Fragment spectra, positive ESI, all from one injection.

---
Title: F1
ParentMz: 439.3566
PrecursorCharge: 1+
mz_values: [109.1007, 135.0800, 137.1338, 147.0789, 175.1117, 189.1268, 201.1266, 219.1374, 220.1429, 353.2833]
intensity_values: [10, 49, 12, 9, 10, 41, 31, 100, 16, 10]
annotation: ["C8H13+", "C9H11O+", null, null, "C12H15O+", "C13H17O+", "C14H17O+", "C14H19O2+", null, "C25H37O+ (C5H10O lost)"]
ID: Ion formula C30H47O2+; adduct and structure open. Retention time: 7.8 min.

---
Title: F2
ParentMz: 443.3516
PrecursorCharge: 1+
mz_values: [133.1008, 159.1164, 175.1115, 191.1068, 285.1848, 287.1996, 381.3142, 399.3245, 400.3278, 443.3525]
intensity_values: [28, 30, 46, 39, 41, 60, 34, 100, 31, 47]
annotation: [null, "C12H15+", "C12H15O+", "C12H15O2+", "C19H25O2+", "C19H27O2+", "C27H41O+ (C2H6O2 lost)", "C27H43O2+ (C2H4O lost)", null, "C29H47O3+ (precursor)"]
ID: Ion formula C29H47O3+; adduct and structure open. Likely class: Steroids and steroid derivatives. Retention time: 5.6 min.

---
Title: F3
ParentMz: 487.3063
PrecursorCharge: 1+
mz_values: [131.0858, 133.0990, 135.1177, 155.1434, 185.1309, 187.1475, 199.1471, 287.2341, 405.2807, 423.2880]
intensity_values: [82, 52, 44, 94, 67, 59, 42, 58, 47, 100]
annotation: ["C10H11+", null, "C10H15+", "C10H19O+", null, "C14H19+", "C15H19+", null, null, "C28H39O3+ (CH2O2 + H2O lost)"]
ID: Ion formula C29H43O6+; adduct and structure open. Retention time: 4.7 min.

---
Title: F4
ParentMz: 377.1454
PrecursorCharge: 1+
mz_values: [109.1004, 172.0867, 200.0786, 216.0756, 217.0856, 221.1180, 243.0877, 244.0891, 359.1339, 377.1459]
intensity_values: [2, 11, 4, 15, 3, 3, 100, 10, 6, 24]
annotation: [null, "C10H10N3+", null, "C11H10N3O2+", null, null, "C12H11N4O2+", null, "C17H19N4O5+ (H2O lost)", "C17H21N4O6+ (precursor)"]
ID: Best structure, with high confidence: Riboflavin, Cc1cc2nc3c(=O)[nH]c(=O)nc-3n(CC(O)C(O)C(O)CO)c2cc1C (C17H20N4O6, [M+H]+). Likely class: Pteridines and derivatives. Retention time: 2.7 min.
Structure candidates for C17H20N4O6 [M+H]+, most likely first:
0.92 Riboflavin, Cc1cc2nc3c(=O)[nH]c(=O)nc-3n(CC(O)C(O)C(O)CO)c2cc1C
0.08 other

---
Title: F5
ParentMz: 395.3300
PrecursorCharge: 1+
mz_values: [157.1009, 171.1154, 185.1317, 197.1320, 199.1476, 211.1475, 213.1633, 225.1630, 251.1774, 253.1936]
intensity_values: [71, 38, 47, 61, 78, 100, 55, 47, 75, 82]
annotation: ["C12H13+", null, "C14H17+", "C15H17+", "C15H19+", "C16H19+", "C16H21+", "C17H21+", null, "C19H25+"]
ID: Ion formula C28H43O+; adduct and structure open. Retention time: 7.2 min.
Structure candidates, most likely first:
0.16 Cerevisterol, CC(C)C(C)C=CC(C)C1CCC2C3=CC(O)C4(O)CC(O)CCC4(C)C3CCC21C as [M+H-2H2O]+
0.14 ergosta-5,7,22,24(28)-tetraen-3beta-ol, C=C(C=CC(C)C1CCC2C3=CC=C4CC(O)CCC4(C)C3CCC21C)C(C)C as [M+H]+
0.06 2beta,3beta,12alpha-trihydroxyergosta-7,22-diene, CC(C)C(C)C=CC(C)C1CCC2C3=CCC4CC(O)C(O)CC4(C)C3CC(O)C21C as [M+H-2H2O]+
0.64 other

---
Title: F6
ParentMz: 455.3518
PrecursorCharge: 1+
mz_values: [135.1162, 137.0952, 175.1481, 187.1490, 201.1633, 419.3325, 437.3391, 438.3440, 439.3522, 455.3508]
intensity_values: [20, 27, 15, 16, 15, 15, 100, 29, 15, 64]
annotation: ["C10H15+", "C9H13O+", "C13H19+", null, "C15H21+", "C30H43O+ (2 H2O lost)", "C30H45O2+ (H2O lost)", null, null, "C30H47O3+ (precursor)"]
ID: Ion formula C30H47O3+; adduct and structure open. Retention time: 7.7 min.

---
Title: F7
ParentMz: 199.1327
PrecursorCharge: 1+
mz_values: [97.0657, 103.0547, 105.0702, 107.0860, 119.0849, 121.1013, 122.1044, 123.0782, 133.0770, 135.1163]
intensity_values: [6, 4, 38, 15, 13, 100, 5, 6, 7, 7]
annotation: [null, "C8H7+ (C3H12O3 lost)", "C8H9+ (C3H10O3 lost)", "C8H11+ (C3H8O3 lost)", "C9H11+ (C2H8O3 lost)", null, null, null, null, "C10H15+ (CH2O2 + H2O lost)"]
ID: Ion formula C11H19O3+; adduct and structure open. Retention time: 2.6 min.

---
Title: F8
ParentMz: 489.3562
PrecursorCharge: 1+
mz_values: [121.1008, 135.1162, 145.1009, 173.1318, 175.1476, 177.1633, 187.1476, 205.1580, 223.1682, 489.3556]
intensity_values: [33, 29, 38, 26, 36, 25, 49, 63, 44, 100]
annotation: [null, "C10H15+", "C11H13+", "C13H17+", "C13H19+", "C13H21+", "C14H19+", "C14H21O+", "C14H23O2+", "C30H49O5+ (precursor)"]
ID: Ion formula C30H49O5+; adduct and structure open. Retention time: 4.2 min.

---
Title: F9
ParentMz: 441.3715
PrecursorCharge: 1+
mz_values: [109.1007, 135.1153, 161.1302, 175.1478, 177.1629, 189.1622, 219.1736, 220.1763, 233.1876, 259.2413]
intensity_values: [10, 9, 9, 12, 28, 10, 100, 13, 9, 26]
annotation: ["C8H13+", null, null, "C13H19+", "C13H21+", null, "C15H23O+", null, null, "C19H31+"]
ID: Ion C30H49O2+, likely [M+H]+ of C30H48O2; structure open. Retention time: 7.6 min.

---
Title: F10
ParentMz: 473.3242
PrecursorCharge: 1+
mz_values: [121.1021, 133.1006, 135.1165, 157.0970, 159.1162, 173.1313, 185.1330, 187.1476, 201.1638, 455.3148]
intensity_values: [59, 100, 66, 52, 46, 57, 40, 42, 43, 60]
annotation: [null, null, "C10H15+", null, "C12H15+", null, "C14H17+", "C14H19+", "C15H21+", "C29H43O4+ (H2O lost)"]
ID: Ion formula C29H45O5+; adduct and structure open. Retention time: 4.8 min.

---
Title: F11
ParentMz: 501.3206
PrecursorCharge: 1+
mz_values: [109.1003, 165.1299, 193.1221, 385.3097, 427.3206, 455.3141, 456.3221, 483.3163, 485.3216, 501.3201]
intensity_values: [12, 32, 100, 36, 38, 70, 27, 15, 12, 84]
annotation: ["C8H13+", null, "C12H17O2+", "C26H41O2+", "C28H43O3+ (C2H2O3 lost)", "C29H43O4+ (CH2O2 lost)", "C29H44O4+•", null, null, "C30H45O6+ (precursor)"]
ID: Ion C30H45O6+, likely [M+H]+ of C30H44O6; structure open. Retention time: 5.8 min.

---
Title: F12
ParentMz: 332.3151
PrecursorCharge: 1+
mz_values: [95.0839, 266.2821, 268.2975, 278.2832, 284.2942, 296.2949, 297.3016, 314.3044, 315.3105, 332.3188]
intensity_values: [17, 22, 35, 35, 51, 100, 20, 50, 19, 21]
annotation: [null, null, null, "C19H36N+ (3 H2O lost)", "C18H38NO+ (CH4O2 lost)", "C19H38NO+ (2 H2O lost)", null, "C19H40NO2+ (H2O lost)", null, "C19H42NO3+ (precursor)"]
ID: Ion C19H42NO3+, likely [M+H]+ of C19H41NO3; structure open. Retention time: 5.8 min.

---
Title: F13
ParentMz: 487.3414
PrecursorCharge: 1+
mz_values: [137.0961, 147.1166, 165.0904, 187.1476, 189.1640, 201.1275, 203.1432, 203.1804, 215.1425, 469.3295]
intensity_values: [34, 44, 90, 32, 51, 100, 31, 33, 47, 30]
annotation: ["C9H13O+", "C11H15+", "C10H13O2+", "C14H19+", "C14H21+", "C14H17O+", "C14H19O+", null, "C15H19O+", "C30H45O4+ (H2O lost)"]
ID: Ion C30H47O5+, likely [M+H]+ of C30H46O5; structure open. Likely class: Prenol lipids. Retention time: 5.9 min.

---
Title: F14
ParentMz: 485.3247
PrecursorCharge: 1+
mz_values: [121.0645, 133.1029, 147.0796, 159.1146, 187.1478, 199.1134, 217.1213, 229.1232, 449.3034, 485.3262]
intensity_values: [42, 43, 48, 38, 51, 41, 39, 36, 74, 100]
annotation: ["C8H9O+", null, "C10H11O+", null, "C14H19+", null, "C14H17O2+", "C15H17O2+", "C30H41O3+ (2 H2O lost)", "C30H45O5+ (precursor)"]
ID: Ion formula C30H45O5+; adduct and structure open. Retention time: 5.0 min.

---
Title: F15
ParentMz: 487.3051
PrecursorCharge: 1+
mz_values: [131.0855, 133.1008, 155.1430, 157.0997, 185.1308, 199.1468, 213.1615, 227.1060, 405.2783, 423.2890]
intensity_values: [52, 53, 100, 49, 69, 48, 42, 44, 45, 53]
annotation: ["C10H11+", null, "C10H19O+", null, null, null, null, "C15H15O2+", "C28H37O2+ (CH6O4 lost)", "C28H39O3+ (CH2O2 + H2O lost)"]
ID: Ion formula C29H43O6+; adduct and structure open. Retention time: 4.8 min.

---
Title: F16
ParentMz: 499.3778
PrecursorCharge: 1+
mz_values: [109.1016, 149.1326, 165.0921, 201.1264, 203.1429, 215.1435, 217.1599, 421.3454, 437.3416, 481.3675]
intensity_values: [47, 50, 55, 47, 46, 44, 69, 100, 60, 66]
annotation: ["C8H13+", "C11H17+", null, "C14H17O+", "C14H19O+", "C15H19O+", null, "C30H45O+ (C2H6O3 lost)", "C30H45O2+ (C2H6O2 lost)", "C32H49O3+ (H2O lost)"]
ID: Ion formula C32H51O4+; adduct and structure open. Retention time: 8.1 min.

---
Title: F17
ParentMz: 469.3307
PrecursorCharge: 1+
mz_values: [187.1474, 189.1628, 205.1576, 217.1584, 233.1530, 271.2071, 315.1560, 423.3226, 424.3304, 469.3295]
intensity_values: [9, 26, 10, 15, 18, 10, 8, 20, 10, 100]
annotation: ["C14H19+", "C14H21+", "C14H21O+", "C15H21O+", "C15H21O2+", null, null, null, null, "C30H45O4+ (precursor)"]
ID: Ion formula C30H45O4+; adduct and structure open. Retention time: 6.4 min.

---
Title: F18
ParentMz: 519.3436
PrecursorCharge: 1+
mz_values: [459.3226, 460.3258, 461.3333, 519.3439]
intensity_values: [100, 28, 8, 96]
annotation: ["C30H44NaO2+ (C2H4O2 lost)", null, null, "C32H48NaO4+ (precursor)"]
ID: Ion formula C32H48NaO4+; adduct and structure open. Another ion of the same compound would help confirm this. Retention time: 8.0 min.

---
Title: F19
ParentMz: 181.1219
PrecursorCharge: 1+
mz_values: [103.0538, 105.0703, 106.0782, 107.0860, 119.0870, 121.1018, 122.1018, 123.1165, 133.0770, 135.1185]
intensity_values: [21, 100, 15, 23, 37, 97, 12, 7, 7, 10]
annotation: ["C8H7+ (C3H10O2 lost)", "C8H9+ (C3H8O2 lost)", "C8H10+•", "C8H11+ (C3H6O2 lost)", null, null, null, "C9H15+ (C2H2O2 lost)", null, null]
ID: Ion formula C11H17O2+; adduct and structure open. Retention time: 2.5 min.

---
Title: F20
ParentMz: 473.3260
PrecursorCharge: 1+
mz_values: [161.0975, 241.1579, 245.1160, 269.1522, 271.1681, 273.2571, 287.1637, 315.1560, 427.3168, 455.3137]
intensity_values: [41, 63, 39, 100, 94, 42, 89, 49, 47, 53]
annotation: [null, "C17H21O+", "C15H17O3+", "C18H21O2+", "C18H23O2+", "C20H33+", "C18H23O3+", null, null, "C29H43O4+ (H2O lost)"]
ID: Ion formula C29H45O5+; adduct and structure open. Retention time: 5.4 min.

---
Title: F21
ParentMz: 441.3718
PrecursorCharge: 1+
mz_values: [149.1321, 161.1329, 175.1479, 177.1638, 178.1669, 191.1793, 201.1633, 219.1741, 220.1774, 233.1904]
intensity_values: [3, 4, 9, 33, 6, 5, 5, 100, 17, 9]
annotation: [null, null, "C13H19+", "C13H21+", null, "C14H23+", "C15H21+", "C15H23O+", null, "C16H25O+"]
ID: Ion formula C30H49O2+; adduct and structure open. Retention time: 7.7 min.

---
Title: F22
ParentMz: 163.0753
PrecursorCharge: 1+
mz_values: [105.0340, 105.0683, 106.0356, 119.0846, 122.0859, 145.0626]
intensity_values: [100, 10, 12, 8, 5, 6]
annotation: ["C7H5O+ (C3H6O lost)", null, null, "C9H11+ (CO2 lost)", null, null]
ID: Ion formula C10H11O2+; adduct and structure open. Retention time: 6.2 min.
Structure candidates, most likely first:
0.38 Allyl benzoate, C=CCOC(=O)c1ccccc1 as [M+H]+
0.11 Benzoylacetone, CC(=O)CC(=O)c1ccccc1 as [M+H]+
0.06 3-hydroxypropyl benzoate, O=C(OCCCO)c1ccccc1 as [M+H-H2O]+
0.45 other

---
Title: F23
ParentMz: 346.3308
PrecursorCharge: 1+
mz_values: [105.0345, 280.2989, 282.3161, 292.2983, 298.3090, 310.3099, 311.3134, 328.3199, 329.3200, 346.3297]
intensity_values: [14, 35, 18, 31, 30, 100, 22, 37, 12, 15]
annotation: [null, "C19H38N+ (CH6O3 lost)", "C19H40N+ (CH2O2 + H2O lost)", "C20H38N+ (3 H2O lost)", "C19H40NO+ (CH4O2 lost)", "C20H40NO+ (2 H2O lost)", null, "C20H42NO2+ (H2O lost)", null, "C20H44NO3+ (precursor)"]
ID: Ion C20H44NO3+, likely [M+H]+ of C20H43NO3; structure open. Retention time: 6.1 min.

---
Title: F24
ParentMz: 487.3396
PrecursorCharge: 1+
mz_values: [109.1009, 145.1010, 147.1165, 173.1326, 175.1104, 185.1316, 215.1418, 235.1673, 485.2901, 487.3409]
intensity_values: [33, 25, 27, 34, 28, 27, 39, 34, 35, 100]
annotation: ["C8H13+", "C11H13+", "C11H15+", "C13H17+", null, "C14H17+", "C15H19O+", null, null, "C30H47O5+ (precursor)"]
ID: Ion formula C30H47O5+; adduct and structure open. Retention time: 4.7 min.

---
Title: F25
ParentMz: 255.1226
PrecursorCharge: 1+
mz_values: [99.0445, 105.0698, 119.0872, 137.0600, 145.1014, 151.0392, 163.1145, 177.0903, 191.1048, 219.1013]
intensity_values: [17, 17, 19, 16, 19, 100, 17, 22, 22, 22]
annotation: ["C5H7O2+", "C8H9+", null, "C8H9O2+", "C11H13+", "C8H7O3+", null, "C11H13O2+ (C2H6O3 lost)", null, "C13H15O3+ (2 H2O lost)"]
ID: Ion C13H19O5+, likely [M+H]+ of C13H18O5; structure open. Retention time: 2.9 min.

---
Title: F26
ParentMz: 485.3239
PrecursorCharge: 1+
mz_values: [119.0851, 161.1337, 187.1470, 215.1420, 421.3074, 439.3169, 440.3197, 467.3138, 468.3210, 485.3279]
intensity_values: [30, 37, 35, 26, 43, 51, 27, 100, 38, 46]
annotation: ["C9H11+", null, "C14H19+", "C15H19O+", null, null, null, "C30H43O4+ (H2O lost)", "C30H44O4+•", "C30H45O5+ (precursor)"]
ID: Ion C30H45O5+, likely [M+H]+ of C30H44O5; structure open. Likely class: Prenol lipids. Retention time: 5.2 min.
Structure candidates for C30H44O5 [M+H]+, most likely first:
0.10 C=C(C)C1CCC2(C(=O)O)CCC3(C(=O)O)C(CCC4C5(C)CCC(=O)C(C)(C)C5CCC43C)C12
0.03 CC1(C(=O)O)CC(O)C2(C)CCC3(C)C(=CC(=O)C4C5(C)CCC(=O)C(C)(C)C5CCC43C)C2C1
0.03 Propapyriogenin A2, CC1(C)CC2C3=CC(O)C4C5(C)CCC(=O)C(C)(C)C5CCC4(C)C3(C)CCC2(C(=O)O)CC1=O
0.84 other

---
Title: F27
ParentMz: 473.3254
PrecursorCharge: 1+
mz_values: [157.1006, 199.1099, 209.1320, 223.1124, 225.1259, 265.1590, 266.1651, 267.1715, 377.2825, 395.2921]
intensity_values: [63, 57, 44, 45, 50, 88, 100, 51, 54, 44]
annotation: ["C12H13+", null, "C16H17+", "C16H15O+", null, null, "C19H22O+•", null, "C27H37O+ (C2H8O4 lost)", "C27H39O2+ (C2H6O3 lost)"]
ID: Ion formula C29H45O5+; adduct and structure open. Retention time: 4.1 min.
Structure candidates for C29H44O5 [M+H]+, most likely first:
0.14 Hecogenin acetate, CC(=O)OC1CCC2(C)C(CCC3C2CC(=O)C2(C)C3CC3OC4(CCC(C)CO4)C(C)C32)C1
0.86 other

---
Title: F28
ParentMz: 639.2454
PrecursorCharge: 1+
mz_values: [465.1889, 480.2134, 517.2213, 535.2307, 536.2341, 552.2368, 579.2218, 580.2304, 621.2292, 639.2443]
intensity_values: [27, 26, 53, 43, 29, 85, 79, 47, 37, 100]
annotation: [null, "C26H30N3O6+", null, null, null, "C34H34NO6+ (CHN3O2 lost)", "C33H31N4O6+ (C2H4O2 lost)", null, null, "C35H35N4O8+ (precursor)"]
ID: Ion C35H35N4O8+, likely [M+H]+ of C35H34N4O8; structure open. Likely class: Tetrapyrroles and derivatives. Retention time: 6.8 min.

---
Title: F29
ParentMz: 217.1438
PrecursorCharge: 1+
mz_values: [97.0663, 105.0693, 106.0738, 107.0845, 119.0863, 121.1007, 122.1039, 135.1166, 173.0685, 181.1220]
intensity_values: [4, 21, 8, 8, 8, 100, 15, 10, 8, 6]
annotation: [null, "C8H9+", null, "C8H11+", "C9H11+ (C2H10O4 lost)", null, null, "C10H15+ (CH6O4 lost)", null, "C11H17O2+ (2 H2O lost)"]
ID: Ion formula C11H21O4+; adduct and structure open. Another ion of the same compound would help confirm this. Retention time: 2.5 min.

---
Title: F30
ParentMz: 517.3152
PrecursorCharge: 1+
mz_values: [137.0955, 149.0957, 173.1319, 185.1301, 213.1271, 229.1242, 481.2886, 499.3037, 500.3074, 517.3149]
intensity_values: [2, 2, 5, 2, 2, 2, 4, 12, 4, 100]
annotation: ["C9H13O+", "C10H13O+", "C13H17+", null, "C15H17O+", null, null, "C30H43O6+ (H2O lost)", null, "C30H45O7+ (precursor)"]
ID: Ion formula C30H45O7+; adduct and structure open. Retention time: 3.6 min.

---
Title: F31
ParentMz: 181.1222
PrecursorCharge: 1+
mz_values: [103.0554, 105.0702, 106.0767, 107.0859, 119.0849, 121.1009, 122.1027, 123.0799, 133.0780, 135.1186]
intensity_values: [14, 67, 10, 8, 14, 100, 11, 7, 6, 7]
annotation: [null, "C8H9+ (C3H8O2 lost)", null, "C8H11+ (C3H6O2 lost)", "C9H11+ (C2H6O2 lost)", null, null, "C8H11O+ (C3H6O lost)", null, null]
ID: Ion formula C11H17O2+; adduct and structure open. Retention time: 2.5 min.

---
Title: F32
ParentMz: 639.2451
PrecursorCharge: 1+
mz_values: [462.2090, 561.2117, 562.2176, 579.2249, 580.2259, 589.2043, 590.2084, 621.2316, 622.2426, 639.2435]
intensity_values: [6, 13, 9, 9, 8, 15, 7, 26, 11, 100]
annotation: [null, "C33H29N4O5+ (C2H6O3 lost)", "C30H32N3O8+ (C5H3N lost)", "C33H31N4O6+ (C2H4O2 lost)", null, null, null, "C35H33N4O7+ (H2O lost)", "C35H34N4O7+•", "C35H35N4O8+ (precursor)"]
ID: Ion C35H35N4O8+, likely [M+H]+ of C35H34N4O8; structure open. Retention time: 6.7 min.

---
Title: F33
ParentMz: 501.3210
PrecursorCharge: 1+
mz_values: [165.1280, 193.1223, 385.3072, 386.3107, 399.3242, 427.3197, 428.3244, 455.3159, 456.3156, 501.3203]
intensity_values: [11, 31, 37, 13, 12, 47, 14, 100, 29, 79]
annotation: ["C11H17O+", "C12H17O2+", null, null, "C27H43O2+", "C28H43O3+ (C2H2O3 lost)", null, "C29H43O4+ (CH2O2 lost)", null, "C30H45O6+ (precursor)"]
ID: Ion C30H45O6+, likely [M+H]+ of C30H44O6; structure open. Retention time: 5.6 min.

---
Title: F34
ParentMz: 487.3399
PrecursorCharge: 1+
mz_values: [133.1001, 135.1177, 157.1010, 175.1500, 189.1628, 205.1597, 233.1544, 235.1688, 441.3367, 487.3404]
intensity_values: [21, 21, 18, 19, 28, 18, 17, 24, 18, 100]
annotation: [null, "C10H15+", "C12H13+", null, "C14H21+", null, "C15H21O2+", "C15H23O2+", "C29H45O3+ (CH2O2 lost)", "C30H47O5+ (precursor)"]
ID: Ion formula C30H47O5+; adduct and structure open. Likely class: Prenol lipids. Retention time: 5.1 min.

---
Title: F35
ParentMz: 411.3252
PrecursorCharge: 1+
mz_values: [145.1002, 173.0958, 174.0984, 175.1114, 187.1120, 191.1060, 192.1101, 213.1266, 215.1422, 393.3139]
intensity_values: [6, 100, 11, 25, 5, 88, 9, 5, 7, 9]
annotation: ["C11H13+", "C12H13O+", null, "C12H15O+", "C13H15O+", "C12H15O2+", null, "C15H17O+", "C15H19O+", "C28H41O+ (H2O lost)"]
ID: Ion formula C28H43O2+; adduct and structure open. Likely class: Steroids and steroid derivatives. Retention time: 7.8 min.

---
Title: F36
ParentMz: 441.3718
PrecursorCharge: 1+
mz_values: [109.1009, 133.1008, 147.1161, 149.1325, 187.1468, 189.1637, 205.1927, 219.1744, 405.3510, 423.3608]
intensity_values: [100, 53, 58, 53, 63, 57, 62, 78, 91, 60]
annotation: ["C8H13+", null, "C11H15+", "C11H17+", null, "C14H21+", null, "C15H23O+", "C30H45+ (2 H2O lost)", "C30H47O+ (H2O lost)"]
ID: Ion formula C30H49O2+; adduct and structure open. Likely class: Prenol lipids. Retention time: 7.6 min.

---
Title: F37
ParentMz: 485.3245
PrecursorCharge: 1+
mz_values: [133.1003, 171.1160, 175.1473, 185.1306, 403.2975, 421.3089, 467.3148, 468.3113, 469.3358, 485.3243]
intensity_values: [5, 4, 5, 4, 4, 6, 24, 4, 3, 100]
annotation: [null, "C13H15+", "C13H19+", null, "C29H39O+ (CH6O4 lost)", "C29H41O2+ (CH2O2 + H2O lost)", "C30H43O4+ (H2O lost)", null, null, "C30H45O5+ (precursor)"]
ID: Ion formula C30H45O5+; adduct and structure open. Retention time: 5.4 min.
Structure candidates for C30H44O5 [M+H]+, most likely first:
0.10 CC(C)C1=CC(=O)C(C)(C2C(O)CC3(C)C4CC=C5C(CCC(O)C5(C)C)C4(C)C(=O)CC23C)O1
0.90 other

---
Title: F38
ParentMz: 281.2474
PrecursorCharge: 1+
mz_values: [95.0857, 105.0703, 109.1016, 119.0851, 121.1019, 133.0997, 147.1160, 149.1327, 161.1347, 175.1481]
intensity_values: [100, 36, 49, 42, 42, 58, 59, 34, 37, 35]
annotation: ["C7H11+", "C8H9+", "C8H13+", "C9H11+", null, null, "C11H15+", "C11H17+", null, null]
ID: Ion formula C18H33O2+; adduct and structure open. Likely class: Fatty Acyls. Retention time: 7.4 min.

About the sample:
Organism: Atta texana
Acquired on: maXis
Run details: extract: dichloromethane-methanol (2:1); setting: fungus garden layer C; material: fungus garden; method: C18 reversed phase LC, maXis Q-TOF, ESI positive
Title: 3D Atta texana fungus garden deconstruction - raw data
